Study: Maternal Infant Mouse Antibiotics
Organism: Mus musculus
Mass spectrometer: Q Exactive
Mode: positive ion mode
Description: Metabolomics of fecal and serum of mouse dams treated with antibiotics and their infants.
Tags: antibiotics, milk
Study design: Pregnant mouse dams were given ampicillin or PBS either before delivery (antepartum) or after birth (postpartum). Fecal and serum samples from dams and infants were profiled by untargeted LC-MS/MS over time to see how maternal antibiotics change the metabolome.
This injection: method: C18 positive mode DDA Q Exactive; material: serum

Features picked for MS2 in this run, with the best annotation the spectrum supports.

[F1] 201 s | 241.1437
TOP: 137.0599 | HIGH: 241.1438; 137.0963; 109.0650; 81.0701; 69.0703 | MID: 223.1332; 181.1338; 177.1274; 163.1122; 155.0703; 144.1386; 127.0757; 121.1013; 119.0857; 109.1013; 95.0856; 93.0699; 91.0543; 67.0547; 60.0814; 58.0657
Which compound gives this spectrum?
C13H21O4+; most likely C13H20O4 as [M+H]+. No structure assigned.
Peak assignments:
67.0547 C5H7+ (C8H14O4 lost)
69.0703 C5H9+ (C8H12O4 lost)
81.0701 C6H9+ (C7H12O4 lost)
91.0543 C7H7+ (C6H14O4 lost)
93.0699 C7H9+ (C6H12O4 lost)
95.0856 C7H11+ (C6H10O4 lost)
109.0650 C7H9O+ (C6H12O3 lost)
109.1013 C8H13+ (C5H8O4 lost)
119.0857 C9H11+ (C4H10O4 lost)
121.1013 C9H13+ (C4H8O4 lost)
127.0757 C7H11O2+ (C6H10O2 lost)
137.0599 C8H9O2+ (C5H12O2 lost)
137.0963 C9H13O+ (C4H8O3 lost)
155.0703 C8H11O3+ (C5H10O lost)
163.1122 C11H15O+ (C2H6O3 lost)
177.1274 C12H17O+ (CH2O2 + H2O lost)
223.1332 C13H19O3+ (H2O lost)
241.1438 C13H21O4+ precursor
Chance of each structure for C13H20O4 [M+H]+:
13% 2,4-dimethyl-1,5-dioxacyclotridec-9-ene-6,13-dione, CC1CC(C)OC(=O)CCC=CCCC(=O)O1
10% 3,3-dimethyl-1,5-dioxacyclotridec-9-ene-6,13-dione, CC1(C)COC(=O)CCC=CCCC(=O)OC1
4% CC=CC1(C)OC2CC(C)OC(=O)C2CC1O (in silico)
73% other

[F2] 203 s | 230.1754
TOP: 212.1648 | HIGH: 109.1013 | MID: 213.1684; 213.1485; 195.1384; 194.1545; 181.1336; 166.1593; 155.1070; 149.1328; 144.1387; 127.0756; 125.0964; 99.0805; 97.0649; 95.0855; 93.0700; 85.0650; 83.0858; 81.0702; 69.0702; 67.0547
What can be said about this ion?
Ion formula C12H24NO3+; adduct and structure open.
Peak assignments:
67.0547 C5H7+ (C7H17NO3 lost)
69.0702 C5H9+ (C7H15NO3 lost)
81.0702 C6H9+ (C6H15NO3 lost)
83.0858 C6H11+ (C6H13NO3 lost)
85.0650 C5H9O+ (C7H15NO2 lost)
93.0700 C7H9+ (C5H15NO3 lost)
95.0855 C7H11+ (C5H13NO3 lost)
97.0649 C6H9O+ (C6H15NO2 lost)
99.0805 C6H11O+ (C6H13NO2 lost)
109.1013 C8H13+ (C4H11NO3 lost)
125.0964 C8H13O+ (C4H11NO2 lost)
127.0756 C7H11O2+ (C5H13NO lost)
144.1387 C8H18NO+ (C4H6O2 lost)
149.1328 C11H17+ (CH7NO3 lost)
155.1070 C9H15O2+ (C3H9NO lost)
166.1593 C11H20N+ (CH2O2 + H2O lost)
194.1545 C12H20NO+ (2 H2O lost)
195.1384 C12H19O2+ (H2O + NH3 lost)
212.1648 C12H22NO2+ (H2O lost)
213.1485 C12H21O3+ (NH3 lost)

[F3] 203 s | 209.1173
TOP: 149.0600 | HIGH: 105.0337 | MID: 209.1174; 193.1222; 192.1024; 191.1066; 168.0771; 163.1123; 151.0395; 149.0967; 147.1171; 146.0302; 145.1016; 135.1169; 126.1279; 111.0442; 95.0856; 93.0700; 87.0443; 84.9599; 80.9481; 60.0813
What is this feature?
Ion formula C12H17O3+; adduct and structure open.
Peak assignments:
87.0443 C4H7O2+ (C8H10O lost)
93.0700 C7H9+ (C5H8O3 lost)
95.0856 C7H11+ (C5H6O3 lost)
105.0337 C7H5O+ (C5H12O2 lost)
111.0442 C6H7O2+ (C6H10O lost)
135.1169 C10H15+ (C2H2O3 lost)
145.1016 C11H13+ (CH2O2 + H2O lost)
147.1171 C11H15+ (CH2O3 lost)
149.0600 C9H9O2+ (C3H8O lost)
149.0967 C10H13O+ (C2H4O2 lost)
151.0395 C8H7O3+ (C4H10 lost)
163.1123 C11H15O+ (CH2O2 lost)
191.1066 C12H15O2+ (H2O lost)
209.1174 C12H17O3+ precursor

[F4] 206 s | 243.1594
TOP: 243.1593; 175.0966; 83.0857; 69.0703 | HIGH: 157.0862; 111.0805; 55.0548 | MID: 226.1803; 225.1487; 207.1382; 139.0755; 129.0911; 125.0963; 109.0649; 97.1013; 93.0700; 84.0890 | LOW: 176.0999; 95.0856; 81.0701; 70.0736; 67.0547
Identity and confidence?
Ion formula C13H23O4+; adduct and structure open.
Peak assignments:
55.0548 C4H7+ (C9H16O4 lost)
69.0703 C5H9+ (C8H14O4 lost)
81.0701 C6H9+ (C7H14O4 lost)
83.0857 C6H11+ (C7H12O4 lost)
93.0700 C7H9+ (C6H14O4 lost)
95.0856 C7H11+ (C6H12O4 lost)
97.1013 C7H13+ (C6H10O4 lost)
109.0649 C7H9O+ (C6H14O3 lost)
111.0805 C7H11O+ (C6H12O3 lost)
125.0963 C8H13O+ (C5H10O3 lost)
129.0911 C7H13O2+ (C6H10O2 lost)
139.0755 C8H11O2+ (C5H12O2 lost)
157.0862 C8H13O3+ (C5H10O lost)
175.0966 C8H15O4+ (C5H8 lost)
207.1382 C13H19O2+ (2 H2O lost)
225.1487 C13H21O3+ (H2O lost)
243.1593 C13H23O4+ precursor

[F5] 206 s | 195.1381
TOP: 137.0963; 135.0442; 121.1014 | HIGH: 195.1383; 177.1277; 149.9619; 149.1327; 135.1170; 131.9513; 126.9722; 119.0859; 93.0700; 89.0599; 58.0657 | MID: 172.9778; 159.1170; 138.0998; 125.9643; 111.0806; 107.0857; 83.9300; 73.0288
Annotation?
Ion formula C12H19O2+; adduct and structure open. Possibly formed in the source.
Peak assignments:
73.0288 C3H5O2+ (C9H14 lost)
93.0700 C7H9+ (C5H10O2 lost)
107.0857 C8H11+ (C4H8O2 lost)
111.0806 C7H11O+ (C5H8O lost)
119.0859 C9H11+ (C3H8O2 lost)
121.1014 C9H13+ (C3H6O2 lost)
135.1170 C10H15+ (C2H4O2 lost)
137.0963 C9H13O+ (C3H6O lost)
149.1327 C11H17+ (CH2O2 lost)
159.1170 C12H15+ (2 H2O lost)
177.1277 C12H17O+ (H2O lost)
195.1383 C12H19O2+ precursor

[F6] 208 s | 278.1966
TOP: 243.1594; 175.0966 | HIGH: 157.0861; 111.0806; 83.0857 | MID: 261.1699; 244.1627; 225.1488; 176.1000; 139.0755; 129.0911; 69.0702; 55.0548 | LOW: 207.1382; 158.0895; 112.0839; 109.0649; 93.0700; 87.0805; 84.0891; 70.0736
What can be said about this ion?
C13H28NO5+; most likely C13H24O5 as [M+NH4]+. No structure assigned.
Peak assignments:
55.0548 C4H7+
69.0702 C5H9+
83.0857 C6H11+ (C7H17NO5 lost)
111.0806 C7H11O+ (C6H17NO4 lost)
129.0911 C7H13O2+ (C6H15NO3 lost)
139.0755 C8H11O2+ (C5H17NO3 lost)
175.0966 C8H15O4+ (C5H13NO lost)
207.1382 C13H19O2+ (H9NO3 lost)
225.1488 C13H21O3+ (2 H2O + NH3 lost)
243.1594 C13H23O4+ (H2O + NH3 lost)
261.1699 C13H25O5+ (NH3 lost)
Chance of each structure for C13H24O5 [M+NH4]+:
17% CC(C)(CO)COC(=O)CCCCCCC(=O)O (in silico)
8% 8-(5-hydroxypentoxy)-8-oxooctanoic acid, O=C(O)CCCCCCC(=O)OCCCCCO
75% other

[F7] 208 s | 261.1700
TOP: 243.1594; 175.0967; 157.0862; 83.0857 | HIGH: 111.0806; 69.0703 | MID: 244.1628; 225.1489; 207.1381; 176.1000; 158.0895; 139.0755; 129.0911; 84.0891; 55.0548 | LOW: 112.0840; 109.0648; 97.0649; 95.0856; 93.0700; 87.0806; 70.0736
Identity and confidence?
Ion formula C13H25O5+; adduct and structure open. Class: Hydroxy acids and derivatives.
Peak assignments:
55.0548 C4H7+
69.0703 C5H9+ (C8H16O5 lost)
83.0857 C6H11+ (C7H14O5 lost)
93.0700 C7H9+ (C6H16O5 lost)
111.0806 C7H11O+ (C6H14O4 lost)
129.0911 C7H13O2+ (C6H12O3 lost)
139.0755 C8H11O2+ (C5H14O3 lost)
157.0862 C8H13O3+ (C5H12O2 lost)
175.0967 C8H15O4+ (C5H10O lost)
207.1381 C13H19O2+ (3 H2O lost)
225.1489 C13H21O3+ (2 H2O lost)
243.1594 C13H23O4+ (H2O lost)

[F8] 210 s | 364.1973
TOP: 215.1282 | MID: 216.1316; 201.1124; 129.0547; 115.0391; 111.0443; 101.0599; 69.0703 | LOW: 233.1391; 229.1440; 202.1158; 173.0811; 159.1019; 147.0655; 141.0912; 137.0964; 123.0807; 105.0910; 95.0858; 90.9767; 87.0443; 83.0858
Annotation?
C16H30NO8+; most likely C16H26O8 as [M+NH4]+. No structure assigned.
Peak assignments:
69.0703 C5H9+
101.0599 C5H9O2+
111.0443 C6H7O2+
115.0391 C5H7O3+
129.0547 C6H9O3+
141.0912 C8H13O2+
147.0655 C6H11O4+
173.0811 C8H13O4+ (C8H17NO4 lost)
201.1124 C10H17O4+ (C6H13NO4 lost)
215.1282 C11H19O4+ (C5H11NO4 lost)
